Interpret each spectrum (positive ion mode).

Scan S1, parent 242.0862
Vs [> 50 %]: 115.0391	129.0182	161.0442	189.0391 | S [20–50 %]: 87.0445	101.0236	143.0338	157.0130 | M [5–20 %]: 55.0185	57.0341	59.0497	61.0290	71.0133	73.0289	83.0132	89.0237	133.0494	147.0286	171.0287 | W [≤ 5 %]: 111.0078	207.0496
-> C7H16NO8+; most likely C7H12O8 as [M+NH4]+. No structure assigned. Retention 126 s.
Fragment ions: 55.0185 = C3H3O+; 57.0341 = C3H5O+; 59.0497 = C3H7O+; 61.0290 = C2H5O2+; 71.0133 = C3H3O2+; 73.0289 = C3H5O2+; 83.0132 = C4H3O2+; 87.0445 = C4H7O2+; 89.0237 = C3H5O3+; 101.0236 = C4H5O3+; 111.0078 = C5H3O3+; 115.0391 = C5H7O3+; 129.0182 = C5H5O4+; 133.0494 = C5H9O4+; 143.0338 = C6H7O4+; 147.0286 = C5H7O5+; 157.0130 = C6H5O5+; 161.0442 = C6H9O5+; 171.0287 = C7H7O5+; 189.0391 = C7H9O6+; 207.0496 = C7H11O7+

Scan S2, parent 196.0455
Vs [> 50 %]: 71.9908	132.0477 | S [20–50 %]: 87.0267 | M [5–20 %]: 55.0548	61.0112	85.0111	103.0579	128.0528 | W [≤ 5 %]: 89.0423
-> C6H14NO2S2+; most likely C6H13NO2S2 as [M+H]+. No structure assigned. Retention 127 s.
Fragment ions: 55.0548 = C4H7+; 61.0112 = C2H5S+; 71.9908 = C2H2NS+; 85.0111 = C4H5S+; 87.0267 = C4H7S+; 89.0423 = C4H9S+; 103.0579 = C5H11S+; 128.0528 = C6H10NS+; 132.0477 = C5H10NOS+

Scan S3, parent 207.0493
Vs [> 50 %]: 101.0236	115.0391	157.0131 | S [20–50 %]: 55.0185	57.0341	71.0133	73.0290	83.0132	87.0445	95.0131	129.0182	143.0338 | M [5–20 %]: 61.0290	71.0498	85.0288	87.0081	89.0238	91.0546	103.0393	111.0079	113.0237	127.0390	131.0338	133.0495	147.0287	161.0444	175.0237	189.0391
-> C7H11O7+; most likely C7H10O7 as [M+H]+. No structure assigned. Retention 127 s.
Fragment ions: 55.0185 = C3H3O+; 57.0341 = C3H5O+; 61.0290 = C2H5O2+; 71.0133 = C3H3O2+; 71.0498 = C4H7O+; 73.0290 = C3H5O2+; 83.0132 = C4H3O2+; 85.0288 = C4H5O2+; 87.0081 = C3H3O3+; 87.0445 = C4H7O2+; 89.0238 = C3H5O3+; 95.0131 = C5H3O2+; 101.0236 = C4H5O3+; 103.0393 = C4H7O3+; 111.0079 = C5H3O3+; 113.0237 = C5H5O3+; 115.0391 = C5H7O3+; 127.0390 = C6H7O3+; 129.0182 = C5H5O4+; 131.0338 = C5H7O4+; 133.0495 = C5H9O4+; 143.0338 = C6H7O4+; 147.0287 = C5H7O5+; 157.0131 = C6H5O5+; 161.0444 = C6H9O5+; 175.0237 = C6H7O6+; 189.0391 = C7H9O6+

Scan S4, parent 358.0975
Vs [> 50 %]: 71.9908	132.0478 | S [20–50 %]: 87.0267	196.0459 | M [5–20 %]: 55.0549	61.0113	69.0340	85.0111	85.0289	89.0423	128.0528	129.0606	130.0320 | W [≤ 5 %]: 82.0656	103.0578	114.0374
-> C12H23NO7S2, [M+H]+: CS(=O)CCCCC(=NO)SC1OC(CO)C(O)C(O)C1O or an isomer (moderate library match). Retention 127 s.
Fragment ions: 61.0113 = C2H5S+; 85.0111 = C4H5S+; 87.0267 = C4H7S+; 103.0578 = C5H11S+; 128.0528 = C6H10NS+; 130.0320 = C5H8NOS+; 132.0478 = C5H10NOS+

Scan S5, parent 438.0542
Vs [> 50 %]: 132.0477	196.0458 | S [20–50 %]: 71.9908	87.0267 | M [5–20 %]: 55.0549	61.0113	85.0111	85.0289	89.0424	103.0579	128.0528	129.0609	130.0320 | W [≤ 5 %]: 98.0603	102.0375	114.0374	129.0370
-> [M+H]+, C12H23NO10S3, O=S(=O)(O)ON=C(CCCCS(C)=O)SC1OC(CO)C(O)C(O)C1O, Glucoraphanin [level 2]. Belongs to Organooxygen compounds. Retention 129 s.
Fragment ions: 55.0549 = C4H7+; 61.0113 = C2H5S+; 71.9908 = C2H2NS+; 85.0111 = C4H5S+; 85.0289 = C4H5O2+; 87.0267 = C4H7S+; 89.0424 = C4H9S+; 98.0603 = C5H8NO+; 102.0375 = C4H8NS+; 103.0579 = C5H11S+; 114.0374 = C5H8NS+; 128.0528 = C6H10NS+; 129.0370 = C6H9OS+; 130.0320 = C5H8NOS+; 132.0477 = C5H10NOS+

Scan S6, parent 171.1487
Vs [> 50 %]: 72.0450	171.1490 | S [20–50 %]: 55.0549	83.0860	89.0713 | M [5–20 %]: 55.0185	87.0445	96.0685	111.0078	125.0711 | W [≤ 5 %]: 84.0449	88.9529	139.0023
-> C9H19N2O+; most likely C9H18N2O as [M+H]+. No structure assigned. Retention 130 s.
Fragment ions: 55.0185 = C3H3O+; 55.0549 = C4H7+; 72.0450 = C3H6NO+; 83.0860 = C6H11+; 84.0449 = C4H6NO+; 89.0713 = C3H9N2O+; 171.1490 = C9H19N2O+ precursor
Structure candidates for C9H18N2O [M+H]+, most likely first: 3-Cyclohexyl-1,1-dimethylurea, CN(C)C(=O)NC1CCCCC1 (0.25); something else (0.75)

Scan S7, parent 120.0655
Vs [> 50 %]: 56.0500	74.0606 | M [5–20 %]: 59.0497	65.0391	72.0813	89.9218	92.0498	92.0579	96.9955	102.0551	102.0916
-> C4H10NO3+; most likely C4H9NO3 as [M+H]+. No structure assigned. Retention 132 s.
Fragment ions: 56.0500 = C3H6N+; 59.0497 = C3H7O+; 74.0606 = C3H8NO+; 102.0551 = C4H8NO2+
Structure candidates for C4H9NO3 [M+H]+, most likely first: threonine, CC(O)C(N)C(=O)O (0.11); something else (0.89)

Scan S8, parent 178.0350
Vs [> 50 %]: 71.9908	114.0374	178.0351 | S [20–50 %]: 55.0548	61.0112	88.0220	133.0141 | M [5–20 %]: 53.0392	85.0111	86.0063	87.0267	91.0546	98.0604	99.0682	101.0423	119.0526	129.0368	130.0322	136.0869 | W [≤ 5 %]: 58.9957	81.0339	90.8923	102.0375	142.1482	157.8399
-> Ion formula C6H12NOS2+; adduct and structure open. Retention 132 s.
Fragment ions: 53.0392 = C4H5+; 55.0548 = C4H7+; 58.9957 = C2H3S+; 61.0112 = C2H5S+; 71.9908 = C2H2NS+; 81.0339 = C5H5O+; 85.0111 = C4H5S+; 86.0063 = C3H4NS+; 87.0267 = C4H7S+; 88.0220 = C3H6NS+; 98.0604 = C5H8NO+; 101.0423 = C5H9S+; 102.0375 = C4H8NS+; 114.0374 = C5H8NS+; 119.0526 = C5H11OS+; 129.0368 = C6H9OS+; 130.0322 = C5H8NOS+; 133.0141 = C5H9S2+; 178.0351 = C6H12NOS2+ precursor

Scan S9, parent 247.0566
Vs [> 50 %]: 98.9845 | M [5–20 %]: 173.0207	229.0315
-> C6H16O8P+; most likely C6H15O8P as [M+H]+. No structure assigned. Retention 134 s.
Fragment ions: 98.9845 = H4O4P+; 173.0207 = C3H10O6P+
Structure candidates for C6H15O8P [M+H]+, most likely first: glycero-3-phospho-(1'-glycerol), O=P(O)(OCC(O)CO)OCC(O)CO (0.60); O=P(O)(OCC(O)CO)OC(CO)CO (0.04); something else (0.36)

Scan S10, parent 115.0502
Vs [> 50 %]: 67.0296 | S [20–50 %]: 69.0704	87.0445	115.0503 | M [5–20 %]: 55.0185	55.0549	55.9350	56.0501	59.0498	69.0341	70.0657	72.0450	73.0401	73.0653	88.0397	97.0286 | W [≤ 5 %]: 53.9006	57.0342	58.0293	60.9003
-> C4H7N2O2+; most likely C4H6N2O2 as [M+H]+. No structure assigned. Retention 140 s.
Fragment ions: 55.0185 = C3H3O+; 56.0501 = C3H6N+; 57.0342 = C3H5O+; 58.0293 = C2H4NO+; 59.0498 = C3H7O+; 67.0296 = C3H3N2+; 72.0450 = C3H6NO+; 73.0401 = C2H5N2O+; 88.0397 = C3H6NO2+; 115.0503 = C4H7N2O2+ precursor

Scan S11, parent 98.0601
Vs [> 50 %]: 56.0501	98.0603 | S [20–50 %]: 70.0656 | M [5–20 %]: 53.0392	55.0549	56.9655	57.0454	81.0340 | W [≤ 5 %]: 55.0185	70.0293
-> Ion formula probably C5H8NO+. Possibly formed in the source. Retention 140 s.
Fragment ions: 53.0392 = C4H5+; 55.0185 = C3H3O+; 55.0549 = C4H7+; 56.0501 = C3H6N+; 70.0293 = C3H4NO+; 70.0656 = C4H8N+; 81.0340 = C5H5O+; 98.0603 = C5H8NO+ precursor

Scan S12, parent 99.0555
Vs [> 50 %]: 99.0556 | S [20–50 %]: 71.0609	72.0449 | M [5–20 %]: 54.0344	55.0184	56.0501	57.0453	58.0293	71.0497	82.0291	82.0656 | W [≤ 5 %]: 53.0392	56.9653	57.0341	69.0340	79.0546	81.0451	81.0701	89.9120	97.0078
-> Ion formula probably C4H7N2O+. Retention 142 s.
Fragment ions: 54.0344 = C3H4N+; 55.0184 = C3H3O+; 56.0501 = C3H6N+; 57.0341 = C3H5O+; 57.0453 = C2H5N2+; 58.0293 = C2H4NO+; 71.0609 = C3H7N2+; 72.0449 = C3H6NO+; 81.0451 = C4H5N2+; 82.0291 = C4H4NO+; 99.0556 = C4H7N2O+ precursor

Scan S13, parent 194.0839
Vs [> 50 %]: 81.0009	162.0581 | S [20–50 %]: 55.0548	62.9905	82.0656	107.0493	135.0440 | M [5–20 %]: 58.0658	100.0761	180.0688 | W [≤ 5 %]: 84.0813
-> C7H16NO3S+; most likely C7H15NO3S as [M+H]+. No structure assigned. Retention 143 s.
Fragment ions: 55.0548 = C4H7+; 58.0658 = C3H8N+; 62.9905 = CH3OS+; 81.0009 = CH5O2S+; 82.0656 = C5H8N+; 84.0813 = C5H10N+; 100.0761 = C5H10NO+; 107.0493 = C7H7O+; 162.0581 = C6H12NO2S+; 180.0688 = C6H14NO3S+

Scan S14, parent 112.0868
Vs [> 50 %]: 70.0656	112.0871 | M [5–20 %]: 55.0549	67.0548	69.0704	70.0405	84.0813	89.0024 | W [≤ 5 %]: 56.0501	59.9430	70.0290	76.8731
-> Ion formula C5H10N3+; adduct and structure open. Retention 143 s.
Fragment ions: 55.0549 = C4H7+; 56.0501 = C3H6N+; 70.0656 = C4H8N+; 112.0871 = C5H10N3+ precursor

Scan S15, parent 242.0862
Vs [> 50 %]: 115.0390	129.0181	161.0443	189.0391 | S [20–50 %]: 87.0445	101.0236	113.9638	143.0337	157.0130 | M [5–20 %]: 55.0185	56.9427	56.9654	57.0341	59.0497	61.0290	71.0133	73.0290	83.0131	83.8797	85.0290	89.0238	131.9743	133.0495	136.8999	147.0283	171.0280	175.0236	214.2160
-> C7H16NO8+; most likely C7H12O8 as [M+NH4]+. No structure assigned. Retention 149 s.
Fragment ions: 55.0185 = C3H3O+; 57.0341 = C3H5O+; 59.0497 = C3H7O+; 61.0290 = C2H5O2+; 71.0133 = C3H3O2+; 73.0290 = C3H5O2+; 83.0131 = C4H3O2+; 85.0290 = C4H5O2+; 87.0445 = C4H7O2+; 89.0238 = C3H5O3+; 101.0236 = C4H5O3+; 115.0390 = C5H7O3+; 129.0181 = C5H5O4+; 133.0495 = C5H9O4+; 143.0337 = C6H7O4+; 147.0283 = C5H7O5+; 157.0130 = C6H5O5+; 161.0443 = C6H9O5+; 175.0236 = C6H7O6+; 189.0391 = C7H9O6+

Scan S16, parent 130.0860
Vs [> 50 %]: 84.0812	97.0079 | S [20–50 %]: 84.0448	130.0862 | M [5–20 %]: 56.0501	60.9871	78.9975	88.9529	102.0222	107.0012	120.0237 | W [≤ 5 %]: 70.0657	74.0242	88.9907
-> Ion formula C6H12NO2+; adduct and structure open. Retention 150 s.
Fragment ions: 56.0501 = C3H6N+; 70.0657 = C4H8N+; 74.0242 = C2H4NO2+; 84.0448 = C4H6NO+; 84.0812 = C5H10N+; 130.0862 = C6H12NO2+ precursor
Structure candidates for C6H11NO2 [M+H]+, most likely first: Pipecolic acid, O=C(O)C1CCCCN1 (0.28); 2-iminohexanoic acid, CCCCC(=N)C(=O)O (0.04); 2-imino-3-methylpentanoic acid, CCC(C)C(=N)C(=O)O (0.03); something else (0.65)

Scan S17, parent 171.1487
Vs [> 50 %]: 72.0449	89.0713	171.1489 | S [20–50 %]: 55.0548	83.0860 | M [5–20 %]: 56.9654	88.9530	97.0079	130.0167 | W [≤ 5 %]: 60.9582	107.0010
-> C9H19N2O+; most likely C9H18N2O as [M+H]+. No structure assigned. Retention 153 s.
Fragment ions: 55.0548 = C4H7+; 72.0449 = C3H6NO+; 83.0860 = C6H11+; 89.0713 = C3H9N2O+; 171.1489 = C9H19N2O+ precursor
Structure candidates for C9H18N2O [M+H]+, most likely first: 3-Cyclohexyl-1,1-dimethylurea, CN(C)C(=O)NC1CCCCC1 (0.24); something else (0.76)

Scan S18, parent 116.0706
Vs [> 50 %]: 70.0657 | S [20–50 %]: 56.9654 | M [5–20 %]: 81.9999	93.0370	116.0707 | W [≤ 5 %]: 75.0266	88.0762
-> C5H10NO2+; most likely C5H9NO2 as [M+H]+. No structure assigned. Retention 164 s.
Fragment ions: 70.0657 = C4H8N+; 88.0762 = C4H10NO+; 116.0707 = C5H10NO2+ precursor
Structure candidates for C5H9NO2 [M+H]+, most likely first: Allylglycine, C=CCC(N)C(=O)O (0.11); Proline, O=C(O)C1CCCN1 (0.08); 3-amino-5-methyloxolan-2-one, CC1CC(N)C(=O)O1 (0.04); something else (0.77)

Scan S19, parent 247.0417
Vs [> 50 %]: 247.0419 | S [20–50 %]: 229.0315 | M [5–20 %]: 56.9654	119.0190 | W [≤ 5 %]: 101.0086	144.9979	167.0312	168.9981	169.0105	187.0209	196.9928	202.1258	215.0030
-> C7H12NaO8+; most likely C7H12O8 as [M+Na]+. No structure assigned. Retention 169 s.
Fragment ions: 144.9979 = CH5O8+; 167.0312 = C6H8NaO4+; 168.9981 = C3H5O8+; 169.0105 = C5H6NaO5+; 187.0209 = C5H8NaO6+; 229.0315 = C7H10NaO7+; 247.0419 = C7H12NaO8+ precursor
Structure candidates for C7H12O8 [M+Na]+, most likely first: 2,3-dihydroxy-3-(3,4,5-trihydroxyoxolan-2-yl)propanoic acid, O=C(O)C(O)C(O)C1OC(O)C(O)C1O (0.11); 2,3,4,5,6-pentahydroxy-7-oxoheptanoic acid, O=CC(O)C(O)C(O)C(O)C(O)C(=O)O (0.09); 2,3,4,5-tetrahydroxyheptanedioic acid, O=C(O)CC(O)C(O)C(O)C(O)C(=O)O (0.06); something else (0.74)

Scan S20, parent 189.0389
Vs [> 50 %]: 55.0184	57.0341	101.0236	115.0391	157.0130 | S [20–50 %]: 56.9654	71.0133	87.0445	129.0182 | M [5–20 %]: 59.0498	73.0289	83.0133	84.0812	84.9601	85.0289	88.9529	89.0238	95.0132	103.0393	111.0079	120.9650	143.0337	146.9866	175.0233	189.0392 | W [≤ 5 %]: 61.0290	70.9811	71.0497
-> Ion formula C7H9O6+; adduct and structure open. Retention 169 s.
Fragment ions: 55.0184 = C3H3O+; 57.0341 = C3H5O+; 59.0498 = C3H7O+; 61.0290 = C2H5O2+; 71.0133 = C3H3O2+; 71.0497 = C4H7O+; 73.0289 = C3H5O2+; 83.0133 = C4H3O2+; 85.0289 = C4H5O2+; 87.0445 = C4H7O2+; 89.0238 = C3H5O3+; 95.0132 = C5H3O2+; 101.0236 = C4H5O3+; 103.0393 = C4H7O3+; 111.0079 = C5H3O3+; 115.0391 = C5H7O3+; 129.0182 = C5H5O4+; 143.0337 = C6H7O4+; 157.0130 = C6H5O5+; 175.0233 = C6H7O6+; 189.0392 = C7H9O6+ precursor

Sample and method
Organism: Arabidopsis thaliana
Acquired on: Q Exactive
Study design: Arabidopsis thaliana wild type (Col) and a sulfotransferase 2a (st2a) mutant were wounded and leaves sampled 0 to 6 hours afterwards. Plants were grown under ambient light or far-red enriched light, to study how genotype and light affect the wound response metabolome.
Time: 1 h after wounding
Method: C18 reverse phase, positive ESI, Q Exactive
Extract: methanol-water (1:1)
Treatment: wounding
Genotype: wild type (Col)
Setting: ambient light
Material: leaves
Dataset: Athaliana WT mutant 0-6h positive mode
